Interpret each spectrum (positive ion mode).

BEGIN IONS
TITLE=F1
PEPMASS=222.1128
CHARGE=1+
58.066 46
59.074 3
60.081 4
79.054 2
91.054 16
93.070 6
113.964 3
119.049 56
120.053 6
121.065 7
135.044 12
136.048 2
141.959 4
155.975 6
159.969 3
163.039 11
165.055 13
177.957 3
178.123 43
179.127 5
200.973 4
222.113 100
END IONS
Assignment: The ion is C12H16NO3+. (p = 1.00). Retention time: 2.0 min.
Fragment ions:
- 222.113 precursor
- 178.123 C11H16NO+ loss of CO2
- 165.055 C9H9O3+ loss of C3H7N
- 163.039 C9H7O3+ loss of C3H9N
- 135.044 C8H7O2+ loss of C4H9NO
- 121.065 C8H9O+
- 119.049 C8H7O+
- 93.070 C7H9+
- 91.054 C7H7+
- 79.054 C6H7+
- 60.081 C3H10N+
- 58.066 C3H8N+

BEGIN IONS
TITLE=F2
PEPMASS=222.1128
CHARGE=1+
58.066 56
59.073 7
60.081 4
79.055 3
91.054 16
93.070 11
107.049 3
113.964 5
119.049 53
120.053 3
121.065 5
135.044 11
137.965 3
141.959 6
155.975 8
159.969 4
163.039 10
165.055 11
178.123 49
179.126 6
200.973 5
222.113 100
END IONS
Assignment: The ion is C12H16NO3+. (p = 1.00). Retention time: 1.8 min.
Fragment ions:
- 222.113 precursor
- 178.123 C11H16NO+ loss of CO2
- 165.055 C9H9O3+ loss of C3H7N
- 163.039 C9H7O3+ loss of C3H9N
- 135.044 C8H7O2+ loss of C4H9NO
- 121.065 C8H9O+
- 119.049 C8H7O+
- 107.049 C7H7O+
- 93.070 C7H9+
- 91.054 C7H7+
- 79.055 C6H7+
- 60.081 C3H10N+
- 58.066 C3H8N+

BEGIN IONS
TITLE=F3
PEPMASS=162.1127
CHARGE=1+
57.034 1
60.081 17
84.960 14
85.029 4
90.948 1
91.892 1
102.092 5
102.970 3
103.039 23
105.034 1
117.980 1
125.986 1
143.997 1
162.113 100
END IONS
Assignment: The ion is C7H16NO3+. Likely class: Organonitrogen compounds. (p = 1.00). Retention time: 0.6 min.
Fragment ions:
- 162.113 precursor
- 103.039 C4H7O3+ loss of C3H9N
- 102.092 C5H12NO+ loss of C2H4O2
- 85.029 C4H5O2+ loss of C3H11NO
- 60.081 C3H10N+

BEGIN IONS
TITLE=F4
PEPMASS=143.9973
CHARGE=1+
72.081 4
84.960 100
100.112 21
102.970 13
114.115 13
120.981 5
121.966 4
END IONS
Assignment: Not annotated. Retention time: 1.2 min.

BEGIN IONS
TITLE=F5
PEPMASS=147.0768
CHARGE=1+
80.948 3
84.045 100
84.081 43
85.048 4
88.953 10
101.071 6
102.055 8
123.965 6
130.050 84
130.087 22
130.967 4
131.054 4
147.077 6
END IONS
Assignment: C5H10N2O3, seen as [M+H]+; assigned to Glutamine, NC(=O)CCC(N)C(=O)O. Likely class: Carboxylic acids and derivatives. (p = 0.95). Retention time: 0.6 min.
Fragment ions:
- 147.077 precursor
- 130.050 C5H8NO3+ loss of NH3
- 102.055 C4H8NO2+ loss of CH3NO
- 101.071 C4H9N2O+ loss of CH2O2
- 84.045 C4H6NO+ loss of CH5NO2
Ranked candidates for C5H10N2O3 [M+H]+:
- Glutamine, NC(=O)CCC(N)C(=O)O: 0.95
- not listed: 0.05

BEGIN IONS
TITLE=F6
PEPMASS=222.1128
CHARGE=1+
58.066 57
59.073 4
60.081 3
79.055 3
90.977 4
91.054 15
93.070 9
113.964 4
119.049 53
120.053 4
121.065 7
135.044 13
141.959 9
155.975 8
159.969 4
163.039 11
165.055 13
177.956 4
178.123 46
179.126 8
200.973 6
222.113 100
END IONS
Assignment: The ion is C12H16NO3+. (p = 1.00). Retention time: 1.3 min.
Fragment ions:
- 222.113 precursor
- 178.123 C11H16NO+ loss of CO2
- 165.055 C9H9O3+ loss of C3H7N
- 163.039 C9H7O3+ loss of C3H9N
- 135.044 C8H7O2+ loss of C4H9NO
- 121.065 C8H9O+
- 119.049 C8H7O+
- 93.070 C7H9+
- 91.054 C7H7+
- 79.055 C6H7+
- 60.081 C3H10N+
- 58.066 C3H8N+

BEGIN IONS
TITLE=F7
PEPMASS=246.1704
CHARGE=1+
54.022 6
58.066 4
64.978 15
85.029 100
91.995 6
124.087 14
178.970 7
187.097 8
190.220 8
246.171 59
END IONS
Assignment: The ion is C12H24NO4+. (p = 0.99). Retention time: 2.0 min.
Fragment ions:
- 246.171 precursor
- 187.097 C9H15O4+ loss of C3H9N
- 85.029 C4H5O2+
- 58.066 C3H8N+

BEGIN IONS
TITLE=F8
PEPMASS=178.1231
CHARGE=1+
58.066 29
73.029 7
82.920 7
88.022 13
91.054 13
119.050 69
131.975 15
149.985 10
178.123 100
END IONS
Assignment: The ion is C11H16NO+. (p = 1.00). Retention time: 1.8 min.
Fragment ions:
- 178.123 precursor
- 119.050 C8H7O+ loss of C3H9N
- 91.054 C7H7+ loss of C4H9NO
- 58.066 C3H8N+
Ranked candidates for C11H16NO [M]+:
- trimethyl(phenacyl)azanium, C[N+](C)(C)CC(=O)c1ccccc1: 0.26
- (2-formylphenyl)methyl-trimethylazanium, C[N+](C)(C)Cc1ccccc1C=O: 0.20
- (3-formylphenyl)methyl-trimethylazanium, C[N+](C)(C)Cc1cccc(C=O)c1: 0.13
- [(E)-2-(4-hydroxyphenyl)ethenyl]-trimethylazanium, C[N+](C)(C)C=Cc1ccc(O)cc1: 0.12
- (4-formylphenyl)methyl-trimethylazanium, C[N+](C)(C)Cc1ccc(C=O)cc1: 0.05
- not listed: 0.24

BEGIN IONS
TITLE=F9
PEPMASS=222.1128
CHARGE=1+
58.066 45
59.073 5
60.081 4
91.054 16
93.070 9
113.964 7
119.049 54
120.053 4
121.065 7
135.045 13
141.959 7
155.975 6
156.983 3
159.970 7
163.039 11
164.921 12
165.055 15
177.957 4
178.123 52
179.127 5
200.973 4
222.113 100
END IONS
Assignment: The ion is C12H16NO3+. (p = 1.00). Retention time: 0.6 min.
Fragment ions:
- 222.113 precursor
- 178.123 C11H16NO+ loss of CO2
- 165.055 C9H9O3+ loss of C3H7N
- 163.039 C9H7O3+ loss of C3H9N
- 135.045 C8H7O2+ loss of C4H9NO
- 121.065 C8H9O+
- 119.049 C8H7O+
- 93.070 C7H9+
- 91.054 C7H7+
- 60.081 C3H10N+
- 58.066 C3H8N+

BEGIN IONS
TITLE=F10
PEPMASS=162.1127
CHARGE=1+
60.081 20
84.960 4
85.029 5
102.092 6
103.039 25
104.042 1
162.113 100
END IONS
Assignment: The ion is C7H16NO3+. (p = 1.00). Retention time: 0.4 min.
Fragment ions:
- 162.113 precursor
- 103.039 C4H7O3+ loss of C3H9N
- 102.092 C5H12NO+ loss of C2H4O2
- 85.029 C4H5O2+ loss of C3H11NO
- 60.081 C3H10N+

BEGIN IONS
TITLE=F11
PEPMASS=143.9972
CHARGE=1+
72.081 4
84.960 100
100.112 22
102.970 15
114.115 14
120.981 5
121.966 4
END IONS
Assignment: Not annotated. Retention time: 0.9 min.

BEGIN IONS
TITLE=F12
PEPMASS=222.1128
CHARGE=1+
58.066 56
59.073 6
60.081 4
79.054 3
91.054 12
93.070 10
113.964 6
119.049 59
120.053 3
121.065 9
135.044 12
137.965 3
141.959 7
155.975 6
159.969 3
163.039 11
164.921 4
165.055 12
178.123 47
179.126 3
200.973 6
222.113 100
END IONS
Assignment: The ion is C12H16NO3+. (p = 1.00). Retention time: 0.9 min.
Fragment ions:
- 222.113 precursor
- 178.123 C11H16NO+ loss of CO2
- 165.055 C9H9O3+ loss of C3H7N
- 163.039 C9H7O3+ loss of C3H9N
- 135.044 C8H7O2+ loss of C4H9NO
- 121.065 C8H9O+
- 119.049 C8H7O+
- 93.070 C7H9+
- 91.054 C7H7+
- 79.054 C6H7+
- 60.081 C3H10N+
- 58.066 C3H8N+

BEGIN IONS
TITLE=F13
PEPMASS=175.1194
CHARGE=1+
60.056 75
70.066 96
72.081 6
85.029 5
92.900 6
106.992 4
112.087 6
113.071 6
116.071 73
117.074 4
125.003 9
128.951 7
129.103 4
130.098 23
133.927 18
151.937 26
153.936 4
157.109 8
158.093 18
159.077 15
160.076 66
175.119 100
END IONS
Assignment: Tentative: Arginine (C6H14N4O2, [M+H]+), N=C(N)NCCCC(N)C(=O)O, or a close isomer. Class: Organic acids and derivatives / Carboxylic acids and derivatives. Retention time: 0.5 min.
Fragment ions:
- 175.119 precursor
- 158.093 C6H12N3O2+ loss of NH3
- 157.109 C6H13N4O+ loss of H2O
- 130.098 C5H12N3O+ loss of CH3NO
- 116.071 C5H10NO2+ loss of CH5N3
- 113.071 C5H9N2O+ loss of CH6N2O
- 112.087 C5H10N3+ loss of CH5NO2
- 72.081 C4H10N+
- 70.066 C4H8N+

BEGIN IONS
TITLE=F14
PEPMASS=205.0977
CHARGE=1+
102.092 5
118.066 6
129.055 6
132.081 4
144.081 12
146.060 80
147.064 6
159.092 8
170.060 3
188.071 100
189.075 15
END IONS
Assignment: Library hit: Tryptophan; C11H12N2O2; [M+H]+; C(=O)(O)C(N)Cc1c[nH]c2ccccc12. Could also be O=C(O)CNCc1c[nH]c2ccccc12. Retention time: 1.2 min.
Fragment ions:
- 188.071 C11H10NO2+ loss of NH3
- 170.060 C11H8NO+ loss of H2O + NH3
- 159.092 C10H11N2+ loss of CH2O2
- 146.060 C9H8NO+ loss of C2H5NO
- 144.081 C10H10N+ loss of CH3NO2
- 132.081 C9H10N+ loss of C2H3NO2
- 118.066 C8H8N+ loss of C3H5NO2

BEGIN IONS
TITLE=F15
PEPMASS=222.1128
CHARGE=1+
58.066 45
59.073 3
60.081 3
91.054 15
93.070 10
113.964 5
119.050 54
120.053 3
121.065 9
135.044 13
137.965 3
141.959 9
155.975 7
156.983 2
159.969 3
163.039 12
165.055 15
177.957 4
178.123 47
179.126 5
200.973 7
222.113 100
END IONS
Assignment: The ion is C12H16NO3+. (p = 1.00). Retention time: 1.5 min.
Fragment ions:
- 222.113 precursor
- 178.123 C11H16NO+ loss of CO2
- 165.055 C9H9O3+ loss of C3H7N
- 163.039 C9H7O3+ loss of C3H9N
- 135.044 C8H7O2+ loss of C4H9NO
- 121.065 C8H9O+
- 119.050 C8H7O+
- 93.070 C7H9+
- 91.054 C7H7+
- 60.081 C3H10N+
- 58.066 C3H8N+

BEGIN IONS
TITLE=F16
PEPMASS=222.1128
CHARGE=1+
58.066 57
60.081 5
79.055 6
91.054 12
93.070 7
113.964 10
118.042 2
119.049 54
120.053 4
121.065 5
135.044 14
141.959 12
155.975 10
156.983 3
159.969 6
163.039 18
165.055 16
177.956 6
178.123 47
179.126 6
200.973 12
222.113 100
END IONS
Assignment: The ion is C12H16NO3+. (p = 1.00). Retention time: 0.1 min.
Fragment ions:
- 222.113 precursor
- 178.123 C11H16NO+ loss of CO2
- 165.055 C9H9O3+ loss of C3H7N
- 163.039 C9H7O3+ loss of C3H9N
- 135.044 C8H7O2+ loss of C4H9NO
- 121.065 C8H9O+
- 119.049 C8H7O+
- 93.070 C7H9+
- 91.054 C7H7+
- 79.055 C6H7+
- 60.081 C3H10N+
- 58.066 C3H8N+

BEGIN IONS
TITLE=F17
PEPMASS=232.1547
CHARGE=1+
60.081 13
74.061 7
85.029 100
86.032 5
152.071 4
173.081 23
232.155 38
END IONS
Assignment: CAR 4:0, C11H21NO4, [M+H]+ (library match). The spectrum gives chain length, not branching or attachment site. Retention time: 0.6 min.
Fragment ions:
- 232.155 precursor
- 173.081 C8H13O4+ loss of C3H9N
- 85.029 C4H5O2+
- 60.081 C3H10N+

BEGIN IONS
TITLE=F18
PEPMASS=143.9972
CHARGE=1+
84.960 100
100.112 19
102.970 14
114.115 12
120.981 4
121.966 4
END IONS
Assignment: Unknown. Retention time: 1.4 min.

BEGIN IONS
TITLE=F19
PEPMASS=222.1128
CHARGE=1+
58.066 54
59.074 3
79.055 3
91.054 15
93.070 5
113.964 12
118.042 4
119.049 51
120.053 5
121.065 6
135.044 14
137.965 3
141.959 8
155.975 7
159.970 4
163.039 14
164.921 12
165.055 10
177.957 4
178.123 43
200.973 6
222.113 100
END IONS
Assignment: The ion is C12H16NO3+. (p = 1.00). Retention time: 0.8 min.
Fragment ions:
- 222.113 precursor
- 178.123 C11H16NO+ loss of CO2
- 165.055 C9H9O3+ loss of C3H7N
- 163.039 C9H7O3+ loss of C3H9N
- 135.044 C8H7O2+ loss of C4H9NO
- 121.065 C8H9O+
- 119.049 C8H7O+
- 93.070 C7H9+
- 91.054 C7H7+
- 79.055 C6H7+
- 58.066 C3H8N+

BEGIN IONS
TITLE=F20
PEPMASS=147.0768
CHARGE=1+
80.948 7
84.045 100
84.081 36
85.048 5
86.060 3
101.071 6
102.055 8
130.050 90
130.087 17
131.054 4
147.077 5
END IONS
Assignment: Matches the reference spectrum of Glutamine. Formula C5H10N2O3, ion [M+H]+, structure NC(=O)CCC(N)C(=O)O. No standard was run, so an isomer is possible. Belongs to Organic acids and derivatives / Carboxylic acids and derivatives. Retention time: 0.5 min.
Fragment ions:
- 147.077 precursor
- 130.050 C5H8NO3+ loss of NH3
- 102.055 C4H8NO2+ loss of CH3NO
- 101.071 C4H9N2O+ loss of CH2O2
- 84.045 C4H6NO+ loss of CH5NO2

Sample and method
Organism or sample type: Homo sapiens
Acquired on: Q Exactive
Study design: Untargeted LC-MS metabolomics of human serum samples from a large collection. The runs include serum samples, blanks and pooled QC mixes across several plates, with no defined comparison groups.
Material: serum
Title: U19 T1000 Serum Untargeted Metabolomics
